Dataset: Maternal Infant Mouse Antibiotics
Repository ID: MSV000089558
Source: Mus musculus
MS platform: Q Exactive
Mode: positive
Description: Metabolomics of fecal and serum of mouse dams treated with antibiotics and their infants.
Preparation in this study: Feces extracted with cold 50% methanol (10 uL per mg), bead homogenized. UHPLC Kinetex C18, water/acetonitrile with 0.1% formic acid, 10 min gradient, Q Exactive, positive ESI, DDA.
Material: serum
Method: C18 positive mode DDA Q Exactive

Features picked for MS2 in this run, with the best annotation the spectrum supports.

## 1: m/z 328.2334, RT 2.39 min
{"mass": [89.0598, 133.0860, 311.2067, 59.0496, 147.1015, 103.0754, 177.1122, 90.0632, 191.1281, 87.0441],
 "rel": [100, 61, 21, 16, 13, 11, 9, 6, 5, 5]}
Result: Ion C14H34NO7+, likely [M+NH4]+ of C14H30O7; structure open. (p = 0.97).
Fragment ions: m/z 311.2067 C14H31O7+ (NH3 lost); m/z 177.1122 C8H17O4+; m/z 147.1015 C7H15O3+; m/z 133.0860 C6H13O3+; m/z 103.0754 C5H11O2+; m/z 89.0598 C4H9O2+; m/z 87.0441 C4H7O2+; m/z 59.0496 C3H7O+
Possible structures for C14H30O7 [M+NH4]+ (probability): OCCCOCCOCCOCCOCCOCCCO (0.10); OCCCOCCCOCCOCCOCCOCCO (in silico) (0.05); CC(O)COC(C)COCCOCCOCCOCCO (in silico) (0.04); not listed (0.81)

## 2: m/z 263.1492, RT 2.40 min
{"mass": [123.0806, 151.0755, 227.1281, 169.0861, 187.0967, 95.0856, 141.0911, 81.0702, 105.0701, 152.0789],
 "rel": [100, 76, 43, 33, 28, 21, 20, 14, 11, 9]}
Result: Ion C12H23O6+, likely [M+H]+ of C12H22O6; structure open. (p = 0.97).
Fragment ions: m/z 227.1281 C12H19O4+ (2 H2O lost); m/z 187.0967 C9H15O4+ (C3H8O2 lost); m/z 169.0861 C9H13O3+ (C3H10O3 lost); m/z 151.0755 C9H11O2+; m/z 141.0911 C8H13O2+; m/z 123.0806 C8H11O+; m/z 105.0701 C8H9+; m/z 95.0856 C7H11+; m/z 81.0702 C6H9+

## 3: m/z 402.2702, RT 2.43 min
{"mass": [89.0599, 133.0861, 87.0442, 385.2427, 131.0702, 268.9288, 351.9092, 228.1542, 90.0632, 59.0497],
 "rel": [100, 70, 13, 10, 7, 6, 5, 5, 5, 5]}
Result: Ion C17H40NO9+, likely [M+NH4]+ of C17H36O9; structure open. (p = 0.95).
Fragment ions: m/z 385.2427 C17H37O9+ (NH3 lost); m/z 133.0861 C6H13O3+; m/z 131.0702 C6H11O3+; m/z 89.0599 C4H9O2+; m/z 87.0442 C4H7O2+; m/z 59.0497 C3H7O+
Possible structures for C17H36O9 [M+NH4]+ (probability): COCCOCCOCCOCCOCCOCCOCCOCCO (0.23); OCCOCCOCCOCCCOCCOCCOCCOCCO (in silico) (0.06); OCCOCCOCCCOCCOCCOCCOCCOCCO (in silico) (0.03); not listed (0.68)

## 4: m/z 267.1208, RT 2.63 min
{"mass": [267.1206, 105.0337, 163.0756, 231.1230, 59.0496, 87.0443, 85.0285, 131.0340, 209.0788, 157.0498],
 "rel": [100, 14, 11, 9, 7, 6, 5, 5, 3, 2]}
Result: The ion is C12H20NaO5+. This ion alone may not settle the call. (p = 0.91).
Fragment ions: m/z 267.1206 C12H20NaO5+ precursor; m/z 231.1230 C11H19O5+ (CHNa lost); m/z 209.0788 C9H14NaO4+ (C3H6O lost); m/z 163.0756 C10H11O2+; m/z 157.0498 C7H9O4+; m/z 131.0340 C5H7O4+; m/z 105.0337 C7H5O+; m/z 87.0443 C4H7O2+; m/z 85.0285 C4H5O2+; m/z 59.0496 C3H7O+

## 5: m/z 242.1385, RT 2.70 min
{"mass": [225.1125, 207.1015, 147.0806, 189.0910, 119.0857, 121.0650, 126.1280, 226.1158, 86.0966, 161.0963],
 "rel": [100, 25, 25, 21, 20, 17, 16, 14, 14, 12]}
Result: The ion is C12H20NO4+. (p = 0.99).
Fragment ions: m/z 225.1125 C12H17O4+ (NH3 lost); m/z 207.1015 C12H15O3+ (H2O + NH3 lost); m/z 189.0910 C12H13O2+ (2 H2O + NH3 lost); m/z 161.0963 C11H13O+ (CH7NO3 lost); m/z 147.0806 C10H11O+ (C2H9NO3 lost); m/z 121.0650 C8H9O+; m/z 119.0857 C9H11+

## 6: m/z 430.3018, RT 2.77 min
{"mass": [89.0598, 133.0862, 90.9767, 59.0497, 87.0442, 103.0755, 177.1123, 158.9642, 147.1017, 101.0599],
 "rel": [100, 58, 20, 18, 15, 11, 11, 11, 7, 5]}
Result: Ion C19H44NO9+, likely [M+NH4]+ of C19H40O9; structure open. (p = 0.94).
Fragment ions: m/z 177.1123 C8H17O4+; m/z 147.1017 C7H15O3+; m/z 133.0862 C6H13O3+; m/z 103.0755 C5H11O2+; m/z 101.0599 C5H9O2+; m/z 89.0598 C4H9O2+; m/z 87.0442 C4H7O2+; m/z 59.0497 C3H7O+

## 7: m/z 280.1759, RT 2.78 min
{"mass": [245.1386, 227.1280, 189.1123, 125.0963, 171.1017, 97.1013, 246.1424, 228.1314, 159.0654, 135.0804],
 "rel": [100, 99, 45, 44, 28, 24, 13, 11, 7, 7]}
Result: Ion C12H26NO6+, likely [M+NH4]+ of C12H22O6; structure open. (p = 0.99).
Fragment ions: m/z 245.1386 C12H21O5+ (H2O + NH3 lost); m/z 227.1280 C12H19O4+ (2 H2O + NH3 lost); m/z 189.1123 C9H17O4+ (C3H9NO2 lost); m/z 171.1017 C9H15O3+; m/z 135.0804 C9H11O+; m/z 125.0963 C8H13O+; m/z 97.1013 C7H13+

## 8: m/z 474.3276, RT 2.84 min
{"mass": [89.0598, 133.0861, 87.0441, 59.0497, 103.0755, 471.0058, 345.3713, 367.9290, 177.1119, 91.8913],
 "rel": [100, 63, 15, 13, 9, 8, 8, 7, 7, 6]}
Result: Ion C21H48NO10+, likely [M+NH4]+ of C21H44O10; structure open. Likely class: Organooxygen compounds. (p = 0.96).
Fragment ions: m/z 177.1119 C8H17O4+; m/z 133.0861 C6H13O3+; m/z 103.0755 C5H11O2+; m/z 89.0598 C4H9O2+; m/z 87.0441 C4H7O2+; m/z 59.0497 C3H7O+
Possible structures for C21H44O10 [M+NH4]+ (probability): CCOCCOCCOCCOCCOCCOCCOCCOCCOCCOC (0.12); not listed (0.88)

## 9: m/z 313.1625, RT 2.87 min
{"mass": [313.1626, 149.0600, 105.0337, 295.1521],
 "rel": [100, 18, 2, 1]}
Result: Ion C14H26NaO6+, likely [M+Na]+ of C14H26O6; structure open. This ion alone may not settle the call. (p = 0.92).
Fragment ions: m/z 313.1626 C14H26NaO6+ precursor; m/z 149.0600 C9H9O2+; m/z 105.0337 C7H5O+

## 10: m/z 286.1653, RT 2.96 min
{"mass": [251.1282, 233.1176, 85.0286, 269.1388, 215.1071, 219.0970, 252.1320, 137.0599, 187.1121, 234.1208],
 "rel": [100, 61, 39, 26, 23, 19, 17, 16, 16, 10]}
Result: The ion is C14H24NO5+. (p = 1.00).
Fragment ions: m/z 269.1388 C14H21O5+ (NH3 lost); m/z 251.1282 C14H19O4+ (H2O + NH3 lost); m/z 233.1176 C14H17O3+ (2 H2O + NH3 lost); m/z 215.1071 C14H15O2+ (H9NO3 lost); m/z 187.1121 C13H15O+ (CH9NO4 lost); m/z 137.0599 C8H9O2+; m/z 85.0286 C4H5O2+

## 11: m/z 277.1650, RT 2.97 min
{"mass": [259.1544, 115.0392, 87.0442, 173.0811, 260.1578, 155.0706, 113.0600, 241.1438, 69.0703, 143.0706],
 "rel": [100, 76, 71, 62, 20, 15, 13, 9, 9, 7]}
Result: Ion C13H25O6+, likely [M+H]+ of C13H24O6; structure open. (p = 0.99).
Fragment ions: m/z 259.1544 C13H23O5+ (H2O lost); m/z 241.1438 C13H21O4+ (2 H2O lost); m/z 173.0811 C8H13O4+; m/z 143.0706 C7H11O3+; m/z 115.0392 C5H7O3+; m/z 113.0600 C6H9O2+; m/z 87.0442 C4H7O2+; m/z 69.0703 C5H9+

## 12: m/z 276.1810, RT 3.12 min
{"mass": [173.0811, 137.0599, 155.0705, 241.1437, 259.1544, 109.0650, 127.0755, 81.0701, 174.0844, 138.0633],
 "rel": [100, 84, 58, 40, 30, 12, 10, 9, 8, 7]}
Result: The ion is C13H26NO5+. (p = 0.99).
Fragment ions: m/z 259.1544 C13H23O5+ (NH3 lost); m/z 241.1437 C13H21O4+ (H2O + NH3 lost); m/z 173.0811 C8H13O4+; m/z 137.0599 C8H9O2+; m/z 127.0755 C7H11O2+; m/z 109.0650 C7H9O+; m/z 81.0701 C6H9+

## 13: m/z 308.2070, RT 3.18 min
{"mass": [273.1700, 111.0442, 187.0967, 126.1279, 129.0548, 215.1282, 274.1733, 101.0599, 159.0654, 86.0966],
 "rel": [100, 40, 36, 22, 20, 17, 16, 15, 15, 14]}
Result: The ion is C14H30NO6+. Likely class: Fatty Acyls. (p = 0.99).
Fragment ions: m/z 273.1700 C14H25O5+ (H2O + NH3 lost); m/z 215.1282 C11H19O4+ (C3H11NO2 lost); m/z 159.0654 C7H11O4+; m/z 129.0548 C6H9O3+; m/z 111.0442 C6H7O2+; m/z 101.0599 C5H9O2+

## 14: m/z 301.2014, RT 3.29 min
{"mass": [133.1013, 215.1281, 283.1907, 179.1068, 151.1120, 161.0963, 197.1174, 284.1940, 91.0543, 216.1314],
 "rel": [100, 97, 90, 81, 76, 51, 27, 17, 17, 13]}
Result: Ion C16H29O5+, likely [M+H]+ of C16H28O5; structure open. (p = 0.85).
Fragment ions: m/z 283.1907 C16H27O4+ (H2O lost); m/z 215.1281 C11H19O4+ (C5H10O lost); m/z 197.1174 C11H17O3+; m/z 161.0963 C11H13O+; m/z 151.1120 C10H15O+; m/z 133.1013 C10H13+; m/z 91.0543 C7H7+

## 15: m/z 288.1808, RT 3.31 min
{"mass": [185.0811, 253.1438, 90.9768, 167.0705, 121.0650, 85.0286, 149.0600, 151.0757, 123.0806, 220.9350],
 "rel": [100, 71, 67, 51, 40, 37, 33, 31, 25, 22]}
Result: Ion C14H26NO5+, likely [M+NH4]+ of C14H22O5; structure open. (p = 0.97).
Fragment ions: m/z 253.1438 C14H21O4+ (H2O + NH3 lost); m/z 185.0811 C9H13O4+; m/z 151.0757 C9H11O2+; m/z 149.0600 C9H9O2+; m/z 123.0806 C8H11O+; m/z 121.0650 C8H9O+; m/z 85.0286 C4H5O2+

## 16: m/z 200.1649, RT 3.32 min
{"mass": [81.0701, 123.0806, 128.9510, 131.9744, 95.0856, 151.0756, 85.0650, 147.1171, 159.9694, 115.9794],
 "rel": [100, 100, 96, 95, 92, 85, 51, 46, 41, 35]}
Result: The ion is C11H22NO2+. (p = 0.96).
Fragment ions: m/z 147.1171 C11H15+ (2 H2O + NH3 lost); m/z 123.0806 C8H11O+ (C3H11NO lost); m/z 95.0856 C7H11+; m/z 85.0650 C5H9O+; m/z 81.0701 C6H9+

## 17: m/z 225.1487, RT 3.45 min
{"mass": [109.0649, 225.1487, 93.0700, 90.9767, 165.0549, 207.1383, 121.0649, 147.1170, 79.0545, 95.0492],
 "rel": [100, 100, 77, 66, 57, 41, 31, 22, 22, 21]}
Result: The ion is C13H21O3+. (p = 1.00).
Fragment ions: m/z 225.1487 C13H21O3+ precursor; m/z 207.1383 C13H19O2+ (H2O lost); m/z 147.1170 C11H15+ (C2H6O3 lost); m/z 121.0649 C8H9O+; m/z 109.0649 C7H9O+; m/z 95.0492 C6H7O+; m/z 93.0700 C7H9+; m/z 79.0545 C6H7+

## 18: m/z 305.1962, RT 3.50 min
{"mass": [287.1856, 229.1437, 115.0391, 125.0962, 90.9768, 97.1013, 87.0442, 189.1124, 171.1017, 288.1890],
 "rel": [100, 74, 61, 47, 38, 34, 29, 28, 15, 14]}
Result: Ion C15H29O6+, likely [M+H]+ of C15H28O6; structure open. (p = 0.98).
Fragment ions: m/z 287.1856 C15H27O5+ (H2O lost); m/z 229.1437 C12H21O4+ (C3H8O2 lost); m/z 189.1124 C9H17O4+; m/z 171.1017 C9H15O3+; m/z 125.0962 C8H13O+; m/z 115.0391 C5H7O3+; m/z 97.1013 C7H13+; m/z 87.0442 C4H7O2+
Possible structures for C15H28O6 [M+H]+ (probability): bis(3-hydroxy-2,2-dimethylpropyl) pentanedioate, CC(C)(CO)COC(=O)CCCC(=O)OCC(C)(C)CO (0.16); O=C(CCCC(=O)OCCCCCO)OCCCCCO (in silico) (0.05); not listed (0.79)

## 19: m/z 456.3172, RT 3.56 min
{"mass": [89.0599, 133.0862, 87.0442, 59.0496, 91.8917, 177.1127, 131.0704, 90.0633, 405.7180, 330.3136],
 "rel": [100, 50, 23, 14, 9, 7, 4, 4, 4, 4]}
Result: Ion C21H46NO9+, likely [M+NH4]+ of C21H42O9; structure open. (p = 0.93).
Fragment ions: m/z 177.1127 C8H17O4+; m/z 133.0862 C6H13O3+; m/z 89.0599 C4H9O2+; m/z 87.0442 C4H7O2+; m/z 59.0496 C3H7O+

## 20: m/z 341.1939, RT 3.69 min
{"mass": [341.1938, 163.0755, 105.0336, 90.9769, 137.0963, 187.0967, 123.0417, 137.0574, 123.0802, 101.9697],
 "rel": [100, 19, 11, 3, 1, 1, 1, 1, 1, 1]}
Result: Ion C16H30NaO6+, likely [M+Na]+ of C16H30O6; structure open. This ion alone may not settle the call. (p = 0.91).
Fragment ions: m/z 341.1938 C16H30NaO6+ precursor; m/z 187.0967 C9H15O4+; m/z 163.0755 C10H11O2+; m/z 137.0963 C9H13O+; m/z 137.0574 C6H10NaO2+; m/z 123.0417 C5H8NaO2+; m/z 105.0336 C7H5O+

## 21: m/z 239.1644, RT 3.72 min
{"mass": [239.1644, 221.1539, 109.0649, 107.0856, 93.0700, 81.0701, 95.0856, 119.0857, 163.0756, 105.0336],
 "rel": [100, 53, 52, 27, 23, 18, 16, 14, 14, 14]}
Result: The ion is C14H23O3+. (p = 0.99).
Fragment ions: m/z 239.1644 C14H23O3+ precursor; m/z 221.1539 C14H21O2+ (H2O lost); m/z 119.0857 C9H11+; m/z 109.0649 C7H9O+; m/z 107.0856 C8H11+; m/z 105.0336 C7H5O+; m/z 95.0856 C7H11+; m/z 93.0700 C7H9+; m/z 81.0701 C6H9+

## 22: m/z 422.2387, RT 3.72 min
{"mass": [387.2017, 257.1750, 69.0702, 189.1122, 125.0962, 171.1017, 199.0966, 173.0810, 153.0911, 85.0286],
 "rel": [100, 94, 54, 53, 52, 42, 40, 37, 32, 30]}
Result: Ion C19H36NO9+, likely [M+NH4]+ of C19H32O9; structure open. (p = 0.96).
Fragment ions: m/z 387.2017 C19H31O8+ (H2O + NH3 lost); m/z 257.1750 C14H25O4+; m/z 199.0966 C10H15O4+; m/z 189.1122 C9H17O4+; m/z 173.0810 C8H13O4+; m/z 171.1017 C9H15O3+; m/z 153.0911 C9H13O2+; m/z 125.0962 C8H13O+; m/z 85.0286 C4H5O2+; m/z 69.0702 C5H9+

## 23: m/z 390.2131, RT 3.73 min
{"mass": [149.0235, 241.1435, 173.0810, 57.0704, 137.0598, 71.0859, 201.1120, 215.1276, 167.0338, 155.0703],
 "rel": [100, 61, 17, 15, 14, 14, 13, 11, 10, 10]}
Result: Ion C18H32NO8+, likely [M+NH4]+ of C18H28O8; structure open. (p = 0.96).
Fragment ions: m/z 241.1435 C13H21O4+; m/z 215.1276 C11H19O4+; m/z 201.1120 C10H17O4+; m/z 173.0810 C8H13O4+; m/z 167.0338 C8H7O4+; m/z 155.0703 C8H11O3+; m/z 149.0235 C8H5O3+; m/z 137.0598 C8H9O2+; m/z 71.0859 C5H11+; m/z 57.0704 C4H9+

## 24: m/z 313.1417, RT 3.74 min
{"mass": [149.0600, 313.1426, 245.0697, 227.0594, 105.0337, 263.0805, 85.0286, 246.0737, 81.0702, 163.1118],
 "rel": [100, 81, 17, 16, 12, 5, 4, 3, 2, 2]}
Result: Ion C14H26KO5+, likely [M+K]+ of C14H26O5; structure open. This ion alone may not settle the call. (p = 0.91).
Fragment ions: m/z 313.1426 C14H26KO5+ precursor; m/z 149.0600 C9H9O2+; m/z 105.0337 C7H5O+

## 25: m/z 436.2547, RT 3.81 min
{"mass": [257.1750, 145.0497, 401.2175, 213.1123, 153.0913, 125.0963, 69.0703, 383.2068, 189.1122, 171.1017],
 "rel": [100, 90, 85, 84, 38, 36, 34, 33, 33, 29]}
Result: Ion C20H38NO9+, likely [M+NH4]+ of C20H34O9; structure open. (p = 0.94).
Fragment ions: m/z 401.2175 C20H33O8+ (H2O + NH3 lost); m/z 383.2068 C20H31O7+ (2 H2O + NH3 lost); m/z 257.1750 C14H25O4+; m/z 213.1123 C11H17O4+; m/z 189.1122 C9H17O4+; m/z 171.1017 C9H15O3+; m/z 153.0913 C9H13O2+; m/z 145.0497 C6H9O4+; m/z 125.0963 C8H13O+; m/z 69.0703 C5H9+

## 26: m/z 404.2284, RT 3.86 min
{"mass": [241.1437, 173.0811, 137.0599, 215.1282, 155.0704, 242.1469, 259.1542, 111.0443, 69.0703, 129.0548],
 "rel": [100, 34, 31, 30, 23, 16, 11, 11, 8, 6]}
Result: Ion C19H34NO8+, likely [M+NH4]+ of C19H30O8; structure open. (p = 0.99).
Fragment ions: m/z 259.1542 C13H23O5+; m/z 241.1437 C13H21O4+; m/z 215.1282 C11H19O4+; m/z 173.0811 C8H13O4+; m/z 155.0704 C8H11O3+; m/z 137.0599 C8H9O2+; m/z 129.0548 C6H9O3+; m/z 111.0443 C6H7O2+; m/z 69.0703 C5H9+
Possible structures for C19H30O8 [M+NH4]+ (probability): CC1(C)COC(=O)CCCCC(=O)OCCOC(=O)CCCCC(=O)OC1 (0.13); not listed (0.87)

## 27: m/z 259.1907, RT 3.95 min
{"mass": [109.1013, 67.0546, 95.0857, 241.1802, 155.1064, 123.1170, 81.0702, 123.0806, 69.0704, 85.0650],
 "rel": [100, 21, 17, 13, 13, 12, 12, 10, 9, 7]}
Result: Ion C14H27O4+, likely [M+H]+ of C14H26O4; structure open. (p = 0.94).
Fragment ions: m/z 241.1802 C14H25O3+ (H2O lost); m/z 155.1064 C9H15O2+; m/z 123.1170 C9H15+; m/z 123.0806 C8H11O+; m/z 109.1013 C8H13+; m/z 95.0857 C7H11+; m/z 85.0650 C5H9O+; m/z 81.0702 C6H9+; m/z 69.0704 C5H9+; m/z 67.0546 C5H7+

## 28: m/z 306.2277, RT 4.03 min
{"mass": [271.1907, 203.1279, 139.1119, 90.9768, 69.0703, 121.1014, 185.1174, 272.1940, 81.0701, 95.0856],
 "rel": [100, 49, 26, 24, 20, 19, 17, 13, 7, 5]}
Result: Ion C15H32NO5+, likely [M+NH4]+ of C15H28O5; structure open. (p = 0.98).
Fragment ions: m/z 271.1907 C15H27O4+ (H2O + NH3 lost); m/z 203.1279 C10H19O4+; m/z 139.1119 C9H15O+; m/z 121.1014 C9H13+; m/z 95.0856 C7H11+; m/z 81.0701 C6H9+; m/z 69.0703 C5H9+
Possible structures for C15H28O5 [M+NH4]+ (probability): neopentyl glycol sebacate, CC(C)(CO)COC(=O)CCCCCCCCC(=O)O (0.44); not listed (0.56)

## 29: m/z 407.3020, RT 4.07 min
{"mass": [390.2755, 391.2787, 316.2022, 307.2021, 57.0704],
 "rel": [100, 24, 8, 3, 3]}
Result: Ion C22H39N4O3+, likely [M+NH4]+ of C22H35N3O3; structure open. Likely class: Benzene and substituted derivatives. (p = 0.85).
Fragment ions: m/z 390.2755 C22H36N3O3+ (NH3 lost)

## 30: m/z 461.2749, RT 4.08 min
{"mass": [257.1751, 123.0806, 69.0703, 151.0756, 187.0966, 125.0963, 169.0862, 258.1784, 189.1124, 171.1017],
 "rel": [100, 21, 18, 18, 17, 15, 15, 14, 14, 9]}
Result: Ion C23H41O9+, likely [M+H]+ of C23H40O9; structure open. (p = 0.95).
Fragment ions: m/z 257.1751 C14H25O4+; m/z 189.1124 C9H17O4+; m/z 187.0966 C9H15O4+; m/z 171.1017 C9H15O3+; m/z 169.0862 C9H13O3+; m/z 151.0756 C9H11O2+; m/z 125.0963 C8H13O+; m/z 123.0806 C8H11O+; m/z 69.0703 C5H9+

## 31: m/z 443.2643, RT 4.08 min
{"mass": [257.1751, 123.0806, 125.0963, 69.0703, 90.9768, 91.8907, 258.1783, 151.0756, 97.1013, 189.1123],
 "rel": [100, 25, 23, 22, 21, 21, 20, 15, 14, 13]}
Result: The ion is C23H39O8+. (p = 0.98).
Fragment ions: m/z 257.1751 C14H25O4+; m/z 189.1123 C9H17O4+; m/z 151.0756 C9H11O2+; m/z 125.0963 C8H13O+; m/z 123.0806 C8H11O+; m/z 97.1013 C7H13+; m/z 69.0703 C5H9+

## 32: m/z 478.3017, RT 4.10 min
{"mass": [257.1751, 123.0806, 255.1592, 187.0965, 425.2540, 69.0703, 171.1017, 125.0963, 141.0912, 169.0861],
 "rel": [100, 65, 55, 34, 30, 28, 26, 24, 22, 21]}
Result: Ion C23H44NO9+, likely [M+NH4]+ of C23H40O9; structure open. (p = 0.97).
Fragment ions: m/z 425.2540 C23H37O7+ (2 H2O + NH3 lost); m/z 257.1751 C14H25O4+; m/z 255.1592 C14H23O4+; m/z 187.0965 C9H15O4+; m/z 171.1017 C9H15O3+; m/z 169.0861 C9H13O3+; m/z 141.0912 C8H13O2+; m/z 125.0963 C8H13O+; m/z 123.0806 C8H11O+; m/z 69.0703 C5H9+

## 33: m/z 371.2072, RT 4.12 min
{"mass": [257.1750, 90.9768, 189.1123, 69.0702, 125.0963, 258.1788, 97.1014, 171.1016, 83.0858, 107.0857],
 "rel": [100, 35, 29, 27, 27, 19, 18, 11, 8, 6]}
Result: The ion is C19H31O7+. This ion alone may not settle the call. (p = 0.90).
Fragment ions: m/z 257.1750 C14H25O4+; m/z 189.1123 C9H17O4+; m/z 171.1016 C9H15O3+; m/z 125.0963 C8H13O+; m/z 107.0857 C8H11+; m/z 97.1014 C7H13+; m/z 83.0858 C6H11+; m/z 69.0702 C5H9+

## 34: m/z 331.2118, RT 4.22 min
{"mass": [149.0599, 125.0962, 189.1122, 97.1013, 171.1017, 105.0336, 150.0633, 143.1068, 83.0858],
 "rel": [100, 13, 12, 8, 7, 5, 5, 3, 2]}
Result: Best ion formula, uncertain: C17H31O6+. (p = 0.70).
Fragment ions: m/z 189.1122 C9H17O4+; m/z 171.1017 C9H15O3+; m/z 149.0599 C9H9O2+; m/z 125.0962 C8H13O+; m/z 105.0336 C7H5O+; m/z 97.1013 C7H13+
Possible structures for C17H30O6 [M+H]+ (probability): O=C(O)CCCCCCCOC(=O)CCCCCCCC(=O)O (in silico) (0.10); not listed (0.90)

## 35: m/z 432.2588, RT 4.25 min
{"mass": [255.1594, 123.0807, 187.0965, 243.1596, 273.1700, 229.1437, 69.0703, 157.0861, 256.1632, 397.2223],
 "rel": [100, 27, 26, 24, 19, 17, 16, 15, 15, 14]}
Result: Ion C21H38NO8+, likely [M+NH4]+ of C21H34O8; structure open. (p = 0.95).
Fragment ions: m/z 397.2223 C21H33O7+ (H2O + NH3 lost); m/z 273.1700 C14H25O5+; m/z 255.1594 C14H23O4+; m/z 243.1596 C13H23O4+; m/z 229.1437 C12H21O4+; m/z 187.0965 C9H15O4+; m/z 157.0861 C8H13O3+; m/z 123.0807 C8H11O+; m/z 69.0703 C5H9+

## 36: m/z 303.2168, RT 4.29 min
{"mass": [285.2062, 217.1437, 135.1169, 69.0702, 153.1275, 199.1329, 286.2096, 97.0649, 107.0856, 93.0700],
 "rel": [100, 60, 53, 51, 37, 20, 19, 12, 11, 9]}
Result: Ion C16H31O5+, likely [M+H]+ of C16H30O5; structure open. (p = 0.99).
Fragment ions: m/z 285.2062 C16H29O4+ (H2O lost); m/z 217.1437 C11H21O4+ (C5H10O lost); m/z 199.1329 C11H19O3+; m/z 153.1275 C10H17O+; m/z 135.1169 C10H15+; m/z 107.0856 C8H11+; m/z 97.0649 C6H9O+; m/z 93.0700 C7H9+; m/z 69.0702 C5H9+
Possible structures for C16H30O5 [M+H]+ (probability): CC(C)(CO)COC(=O)CCCCCCCCCC(=O)O (in silico) (0.18); not listed (0.82)

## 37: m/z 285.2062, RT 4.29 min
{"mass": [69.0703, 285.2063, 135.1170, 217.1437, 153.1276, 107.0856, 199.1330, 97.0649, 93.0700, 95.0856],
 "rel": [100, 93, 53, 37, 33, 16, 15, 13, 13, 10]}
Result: The ion is C16H29O4+. (p = 0.99).
Fragment ions: m/z 285.2063 C16H29O4+ precursor; m/z 217.1437 C11H21O4+ (C5H8 lost); m/z 199.1330 C11H19O3+ (C5H10O lost); m/z 153.1276 C10H17O+; m/z 135.1170 C10H15+; m/z 107.0856 C8H11+; m/z 97.0649 C6H9O+; m/z 95.0856 C7H11+; m/z 93.0700 C7H9+; m/z 69.0703 C5H9+

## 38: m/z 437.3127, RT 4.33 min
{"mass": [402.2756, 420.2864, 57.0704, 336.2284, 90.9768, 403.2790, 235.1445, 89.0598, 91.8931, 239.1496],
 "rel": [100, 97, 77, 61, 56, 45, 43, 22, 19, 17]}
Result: The ion is C23H41N4O4+. (p = 0.96).
Fragment ions: m/z 420.2864 C23H38N3O4+ (NH3 lost); m/z 402.2756 C23H36N3O3+ (H2O + NH3 lost); m/z 336.2284 C18H30N3O3+; m/z 239.1496 C11H19N4O2+; m/z 235.1445 C13H19N2O2+; m/z 57.0704 C4H9+
